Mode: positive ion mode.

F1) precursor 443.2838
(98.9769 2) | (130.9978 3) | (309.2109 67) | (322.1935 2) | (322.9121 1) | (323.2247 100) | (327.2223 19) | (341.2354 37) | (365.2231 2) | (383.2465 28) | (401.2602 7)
No confident match or formula. Retention time: 3.2 min.

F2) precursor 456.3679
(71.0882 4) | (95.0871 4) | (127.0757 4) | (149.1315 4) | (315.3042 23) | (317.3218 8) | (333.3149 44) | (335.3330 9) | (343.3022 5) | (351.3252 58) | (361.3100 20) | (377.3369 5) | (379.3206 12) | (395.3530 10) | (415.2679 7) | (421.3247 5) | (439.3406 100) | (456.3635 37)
Composition C26H50NO5+; not identified further. Class: Fatty Acyls. (p = 0.99). Retention time: 4.0 min.
Peak assignments: 127.0757 = C7H11O2+ | 315.3042 = C23H39+ | 317.3218 = C23H41+ | 333.3149 = C23H41O+ | 335.3330 = C23H43O+ | 351.3252 = C23H43O2+ | 361.3100 = C24H41O2+ | 379.3206 = C24H43O3+ | 395.3530 = C25H47O3+ | 439.3406 = C26H47O5+ | 456.3635 = C26H50NO5+ (precursor)

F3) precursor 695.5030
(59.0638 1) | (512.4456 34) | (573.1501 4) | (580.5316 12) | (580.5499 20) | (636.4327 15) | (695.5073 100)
[M+Na]+ of SM 32:2;O2, C37H73N2O6P. (p = 0.92). Retention time: 4.6 min.
Peak assignments: 636.4327 = C34H64NNaO6P+ | 695.5073 = C37H73N2NaO6P+ (precursor)

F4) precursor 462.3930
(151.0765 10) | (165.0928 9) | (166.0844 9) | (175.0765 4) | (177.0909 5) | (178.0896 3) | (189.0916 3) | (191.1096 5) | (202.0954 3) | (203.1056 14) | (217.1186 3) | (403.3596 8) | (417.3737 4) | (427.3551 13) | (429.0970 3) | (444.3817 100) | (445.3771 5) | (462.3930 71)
Ion formula probably C29H52NO3+. (p = 0.67). Retention time: 4.1 min.
Peak assignments: 151.0765 = C9H11O2+ | 177.0909 = C11H13O2+ | 203.1056 = C13H15O2+ | 403.3596 = C27H47O2+ | 417.3737 = C28H49O2+ | 427.3551 = C29H47O2+ | 444.3817 = C29H50NO2+ | 462.3930 = C29H52NO3+ (precursor)

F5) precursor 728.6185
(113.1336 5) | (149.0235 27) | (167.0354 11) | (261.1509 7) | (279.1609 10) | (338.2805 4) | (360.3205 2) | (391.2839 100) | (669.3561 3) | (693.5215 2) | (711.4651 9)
Unassigned. Retention time: 4.6 min.

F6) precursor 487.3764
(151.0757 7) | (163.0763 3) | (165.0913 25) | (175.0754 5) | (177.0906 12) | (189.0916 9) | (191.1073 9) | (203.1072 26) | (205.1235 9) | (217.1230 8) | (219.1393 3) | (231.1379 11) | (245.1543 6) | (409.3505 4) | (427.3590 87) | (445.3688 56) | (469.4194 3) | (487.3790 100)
Composition C31H51O4+; not identified further. Class: Prenol lipids. (p = 1.00). Retention time: 4.8 min.
Peak assignments: 151.0757 = C9H11O2+ | 165.0913 = C10H13O2+ | 175.0754 = C11H11O2+ | 177.0906 = C11H13O2+ | 189.0916 = C12H13O2+ | 191.1073 = C12H15O2+ | 203.1072 = C13H15O2+ | 205.1235 = C13H17O2+ | 217.1230 = C14H17O2+ | 231.1379 = C15H19O2+ | 245.1543 = C16H21O2+ | 427.3590 = C29H47O2+ | 445.3688 = C29H49O3+ | 487.3790 = C31H51O4+ (precursor)

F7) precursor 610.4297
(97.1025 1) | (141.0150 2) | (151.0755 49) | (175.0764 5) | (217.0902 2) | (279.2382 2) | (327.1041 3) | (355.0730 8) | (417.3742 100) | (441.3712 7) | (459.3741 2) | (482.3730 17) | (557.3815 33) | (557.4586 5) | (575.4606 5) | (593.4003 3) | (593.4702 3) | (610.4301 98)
Likely formula C34H56O8 ([M+NH4]+, ion C34H60NO8+). Class: Prenol lipids. (p = 0.99). Retention time: 3.0 min.
Structure candidates for C34H56O8 [M+NH4]+, most likely first: Cc1c(OC2OC(C(=O)O)C(O)C(O)C2O)cc2c(c1C)OC(C)(CCCC(C)CCCC(C)CCCC(C)C)CC2 (in silico) 19% | other 81%
Peak assignments: 151.0755 = C9H11O2+ | 175.0764 = C11H11O2+ | 417.3742 = C28H49O2+ | 441.3712 = C30H49O2+ | 482.3730 = C32H50O3+• | 557.3815 = C34H53O6+ | 610.4301 = C34H60NO8+ (precursor)

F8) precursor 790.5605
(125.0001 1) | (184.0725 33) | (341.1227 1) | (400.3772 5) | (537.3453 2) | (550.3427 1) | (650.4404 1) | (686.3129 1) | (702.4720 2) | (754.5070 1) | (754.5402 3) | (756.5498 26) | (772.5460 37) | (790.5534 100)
No annotation. Retention time: 4.4 min.

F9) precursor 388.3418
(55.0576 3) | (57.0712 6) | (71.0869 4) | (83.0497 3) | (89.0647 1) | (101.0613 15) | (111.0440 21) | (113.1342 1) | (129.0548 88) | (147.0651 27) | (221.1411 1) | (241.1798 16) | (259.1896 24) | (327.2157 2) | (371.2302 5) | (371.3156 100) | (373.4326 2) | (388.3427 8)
Composition C22H46NO4+; not identified further. Class: Fatty Acyls. (p = 1.00). Retention time: 4.3 min.
Peak assignments: 111.0440 = C6H7O2+ | 129.0548 = C6H9O3+ | 147.0651 = C6H11O4+ | 259.1896 = C14H27O4+ | 371.3156 = C22H43O4+ | 388.3427 = C22H46NO4+ (precursor)

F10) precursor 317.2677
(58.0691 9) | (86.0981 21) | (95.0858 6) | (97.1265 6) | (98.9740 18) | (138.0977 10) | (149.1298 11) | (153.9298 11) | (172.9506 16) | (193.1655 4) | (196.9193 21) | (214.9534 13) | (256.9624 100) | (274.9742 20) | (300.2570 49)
No confident match or formula. Retention time: 2.9 min.

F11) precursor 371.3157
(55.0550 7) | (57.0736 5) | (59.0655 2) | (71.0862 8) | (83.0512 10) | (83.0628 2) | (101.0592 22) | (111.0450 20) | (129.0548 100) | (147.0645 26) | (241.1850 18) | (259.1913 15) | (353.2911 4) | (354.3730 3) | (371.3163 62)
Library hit: Di(2-ethylhexyl) adipate; C22H42O4; [M+H]+; CCCCC(CC)COC(=O)CCCCC(=O)OCC(CC)CCCC. (Lipids and lipid-like molecules / Fatty Acyls) May be an in-source fragment of F9. Retention time: 4.3 min.
Peak assignments: 55.0550 = C4H7+ | 71.0862 = C5H11+ | 101.0592 = C5H9O2+ | 111.0450 = C6H7O2+ | 129.0548 = C6H9O3+ | 147.0645 = C6H11O4+ | 259.1913 = C14H27O4+ from *OC(=O)CCCCC(=O)OCC(CC)CCCC | 371.3163 = C22H43O4+ (precursor)

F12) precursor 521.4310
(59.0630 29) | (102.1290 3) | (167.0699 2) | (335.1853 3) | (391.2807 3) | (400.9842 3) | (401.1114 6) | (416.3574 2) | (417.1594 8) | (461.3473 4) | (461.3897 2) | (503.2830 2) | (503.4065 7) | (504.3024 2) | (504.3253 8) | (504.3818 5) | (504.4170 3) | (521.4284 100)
Unknown. Retention time: 5.0 min.

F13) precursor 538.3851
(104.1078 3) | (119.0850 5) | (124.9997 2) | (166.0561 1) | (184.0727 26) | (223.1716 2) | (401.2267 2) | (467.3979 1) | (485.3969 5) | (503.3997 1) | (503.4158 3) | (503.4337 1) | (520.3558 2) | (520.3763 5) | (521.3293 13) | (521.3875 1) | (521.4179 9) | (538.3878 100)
Fragments are those of a lysophosphatidylcholine. Mass fits LPC 19:0, C27H56NO7P, as [M+H]+. Retention time: 2.7 min.
Peak assignments: 104.1078 = C5H14NO+ | 119.0850 = C9H11+ | 124.9997 = C2H6O4P+ | 184.0727 = C5H15NO4P+ | 520.3763 = C27H55NO6P+ | 538.3878 = C27H57NO7P+ (precursor)

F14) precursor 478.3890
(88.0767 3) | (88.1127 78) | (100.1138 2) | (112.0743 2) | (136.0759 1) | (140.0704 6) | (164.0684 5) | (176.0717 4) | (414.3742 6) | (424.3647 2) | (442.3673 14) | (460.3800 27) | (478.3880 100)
Composition C29H52NO4+; not identified further. Class: Steroids and steroid derivatives. (p = 0.99). Retention time: 3.4 min.
Peak assignments: 88.0767 = C4H10NO+ | 88.1127 = C5H14N+ | 140.0704 = C7H10NO2+ | 176.0717 = C10H10NO2+ | 414.3742 = C28H48NO+ | 442.3673 = C29H48NO2+ | 460.3800 = C29H50NO3+ | 478.3880 = C29H52NO4+ (precursor)

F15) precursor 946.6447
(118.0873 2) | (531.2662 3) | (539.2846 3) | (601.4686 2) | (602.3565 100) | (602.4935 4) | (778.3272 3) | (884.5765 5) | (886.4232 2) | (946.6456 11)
Unknown. Retention time: 3.3 min.

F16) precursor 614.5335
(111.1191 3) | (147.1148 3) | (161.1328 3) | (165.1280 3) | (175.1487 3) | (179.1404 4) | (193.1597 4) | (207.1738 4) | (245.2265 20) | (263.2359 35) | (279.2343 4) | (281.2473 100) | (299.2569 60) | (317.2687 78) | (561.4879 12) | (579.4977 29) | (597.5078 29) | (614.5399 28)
Composition C36H72NO6+; not identified further. (p = 0.95). Retention time: 2.9 min.
Peak assignments: 245.2265 = C18H29+ | 263.2359 = C18H31O+ | 281.2473 = C18H33O2+ | 299.2569 = C18H35O3+ | 317.2687 = C18H37O4+ | 561.4879 = C36H65O4+ | 579.4977 = C36H67O5+ | 597.5078 = C36H69O6+ | 614.5399 = C36H72NO6+ (precursor)

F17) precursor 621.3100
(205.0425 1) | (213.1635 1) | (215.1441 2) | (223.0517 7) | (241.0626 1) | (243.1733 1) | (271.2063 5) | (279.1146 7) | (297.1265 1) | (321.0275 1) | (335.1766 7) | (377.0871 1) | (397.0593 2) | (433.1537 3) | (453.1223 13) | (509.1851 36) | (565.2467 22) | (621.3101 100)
Likely formula C33H50O7P2 ([M+H]+, ion C33H51O7P2+). Class: Benzene and substituted derivatives. (p = 0.95). Retention time: 4.7 min.
Structure candidates for C33H50O7P2 [M+H]+, most likely first: CC(C)(C)c1ccc(OP2OCC3(CO2)COP(=O)(Oc2ccc(C(C)(C)C)cc2C(C)(C)C)OC3)c(C(C)(C)C)c1 30% | CC(C)(C)c1ccc(OP2(=O)OCC3(CO2)COP(=O)(c2ccc(C(C)(C)C)cc2C(C)(C)C)OC3)c(C(C)(C)C)c1 (in silico) 4% | other 66%
Peak assignments: 215.1441 = C15H19O+ | 223.0517 = C11H12O3P+ | 271.2063 = C19H27O+ | 279.1146 = C15H20O3P+ | 397.0593 = C17H19O7P2+ | 433.1537 = C19H31O7P2+ | 453.1223 = C21H27O7P2+ | 509.1851 = C25H35O7P2+ | 565.2467 = C29H43O7P2+ | 621.3101 = C33H51O7P2+ (precursor)

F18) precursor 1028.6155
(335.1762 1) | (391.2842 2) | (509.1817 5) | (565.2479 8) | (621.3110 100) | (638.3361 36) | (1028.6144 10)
Unassigned. Retention time: 4.8 min.

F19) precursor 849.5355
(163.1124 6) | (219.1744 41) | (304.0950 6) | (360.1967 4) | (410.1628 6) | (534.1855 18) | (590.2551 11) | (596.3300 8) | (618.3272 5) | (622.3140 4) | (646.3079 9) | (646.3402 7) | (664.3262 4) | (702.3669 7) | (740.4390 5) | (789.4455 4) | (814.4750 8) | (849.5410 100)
Unknown. Retention time: 4.7 min.

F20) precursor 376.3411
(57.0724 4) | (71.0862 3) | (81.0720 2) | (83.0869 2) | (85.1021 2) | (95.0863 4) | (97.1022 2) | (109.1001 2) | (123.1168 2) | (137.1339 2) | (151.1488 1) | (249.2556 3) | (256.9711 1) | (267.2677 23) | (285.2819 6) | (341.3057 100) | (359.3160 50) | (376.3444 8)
Likely formula C21H42O4 ([M+NH4]+, ion C21H46NO4+). Class: Glycerolipids. (p = 1.00). Retention time: 3.7 min.
Peak assignments: 267.2677 = C18H35O+ | 341.3057 = C21H41O3+ | 359.3160 = C21H43O4+ | 376.3444 = C21H46NO4+ (precursor)

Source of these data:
Source: Homo sapiens
Material: plasma
Time: visit 4
Clinical group: metabolic syndrome
Data set: Metabolomics Workbench ST000663 - GNPS - Metabolic Syndrome Plasma Lipidomics
Accession: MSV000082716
